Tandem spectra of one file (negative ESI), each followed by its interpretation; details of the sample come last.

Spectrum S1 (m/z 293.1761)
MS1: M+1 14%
large, >20% | 212.780, 212.800, 220.146 [C14H20O2-•], 221.154 [C14H21O2- (C3H4O2 lost)], 236.105 [C13H16O4-•], 236.118, 248.717, 274.881
small, <20% | 95.881, 106.048, 112.984
What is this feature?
The ion is C17H25O4-. Confidence 0.97. RT 25.9 min. CE 30.

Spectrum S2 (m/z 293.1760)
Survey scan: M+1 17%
large, >20% | 51.976, 92.859, 105.867, 212.755, 212.776, 220.147 [C14H20O2-•], 221.154 [C14H21O2- (C3H4O2 lost)], 236.105 [C13H16O4-•], 258.296, 293.179 [C17H25O4- (precursor)]
What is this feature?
The ion is C17H25O4-. Confidence 0.98. RT 27.4 min. CE 30.

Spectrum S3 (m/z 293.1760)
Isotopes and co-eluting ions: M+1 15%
large, >20% | 220.146 [C14H20O2-•], 221.154 [C14H21O2- (C3H4O2 lost)], 236.105 [C13H16O4-•]
small, <20% | 71.013, 74.944, 105.026, 156.883, 168.038, 168.087, 168.970, 171.950, 190.141, 193.159 [C13H21O- (C4H4O3 lost)], 249.186 [C16H25O2- (CO2 lost)], 293.178 [C17H25O4- (precursor)]
Annotation?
The ion is C17H25O4-. Confidence 1.00. RT 24.8 min. CE 30.

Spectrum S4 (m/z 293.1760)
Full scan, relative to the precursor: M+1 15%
large, >20% | 59.917, 127.123, 193.160 [C13H21O- (C4H4O3 lost)], 203.851, 212.763, 212.781, 220.146 [C14H20O2-•], 221.155 [C14H21O2- (C3H4O2 lost)], 236.106 [C13H16O4-•], 274.882, 293.178 [C17H25O4- (precursor)]
What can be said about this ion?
Ion C17H25O4-, likely [M-H]- of C17H26O4; structure open. Confidence 0.90. RT 27.6 min. CE 30.

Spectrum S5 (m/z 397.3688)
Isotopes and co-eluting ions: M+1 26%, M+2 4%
large, >20% | 59.013 [C2H3O2-], 397.369 [C25H49O3- (precursor)]
small, <20% | 54.947, 75.987, 158.046, 264.074, 307.309, 349.184, 351.362 [C24H47O- (CH2O2 lost)], 367.357 [C24H47O2- (CH2O lost)]
Identity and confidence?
The ion is C25H49O3-. Class: Fatty Acyls. Confidence 1.00. RT 24.9 min. CE 30.

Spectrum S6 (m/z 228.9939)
large, >20% | 112.985 [C2F3O2- (C2H3F3O2 lost)], 182.988 [C3HF6O2- (CH2O2 lost)]
small, <20% | 68.995 [CF3- (C3H3F3O4 lost)], 132.991 [C2HF4O2- (C2H2F2O2 lost)], 191.855
Identity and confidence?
The ion is C4H3F6O4-. Class: Organooxygen compounds. Confidence 0.99. RT 28.6 min. CE 30.

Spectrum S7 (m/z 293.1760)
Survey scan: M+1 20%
large, >20% | 212.754, 212.769, 212.783, 221.154 [C14H21O2- (C3H4O2 lost)], 236.105 [C13H16O4-•], 274.881, 293.178 [C17H25O4- (precursor)]
small, <20% | 105.005
Annotation?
Ion C17H25O4-, likely [M-H]- of C17H26O4; structure open. Confidence 0.91. RT 26.9 min. CE 30.

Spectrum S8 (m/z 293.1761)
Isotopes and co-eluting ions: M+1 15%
large, >20% | 193.159 [C13H21O- (C4H4O3 lost)], 212.920, 220.146 [C14H20O2-•], 221.154 [C14H21O2- (C3H4O2 lost)], 236.105 [C13H16O4-•]
small, <20% | 71.013 [C3H3O2-], 89.024 [C3H5O3-], 112.873, 118.003, 225.007, 248.025, 249.186 [C16H25O2- (CO2 lost)], 274.881, 293.177 [C17H25O4- (precursor)]
What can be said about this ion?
Ion C17H25O4-, likely [M-H]- of C17H26O4; structure open. Confidence 0.95. RT 25.0 min. CE 30.
Chance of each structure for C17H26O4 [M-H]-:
CC(C)(C)C1=CC(O)(CCC(=O)O)C=C(C(C)(C)C)C1=O: 27%
CCOC(=O)C1=CC(O)(C(C)(C)C)C(=O)C(C(C)(C)C)=C1: 4%
(3,5-ditert-butyl-4-hydroxyphenyl) 3-hydroxypropanoate, CC(C)(C)c1cc(OC(=O)CCO)cc(C(C)(C)C)c1O: 4%
not listed: 65%

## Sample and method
Mass spectrometer: Thermo Q Exactive HF-X Orbitrap
Preparation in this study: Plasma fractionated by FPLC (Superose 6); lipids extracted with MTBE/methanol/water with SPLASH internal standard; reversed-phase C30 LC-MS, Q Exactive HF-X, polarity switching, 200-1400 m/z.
Study design: Lipidomics of plasma lipoprotein fractions separated by size exclusion chromatography from transgenic mice carrying human PNPLA3 I148M or wild-type PNPLA3. The aim is to compare triglyceride abundance across VLDL fractions to assess VLDL secretion differences.
Method: reversed phase C30, polarity switching
Run type: pooled QC
Sample metadata: material: Blood (plasma); sec fraction: QC Pool
Dataset: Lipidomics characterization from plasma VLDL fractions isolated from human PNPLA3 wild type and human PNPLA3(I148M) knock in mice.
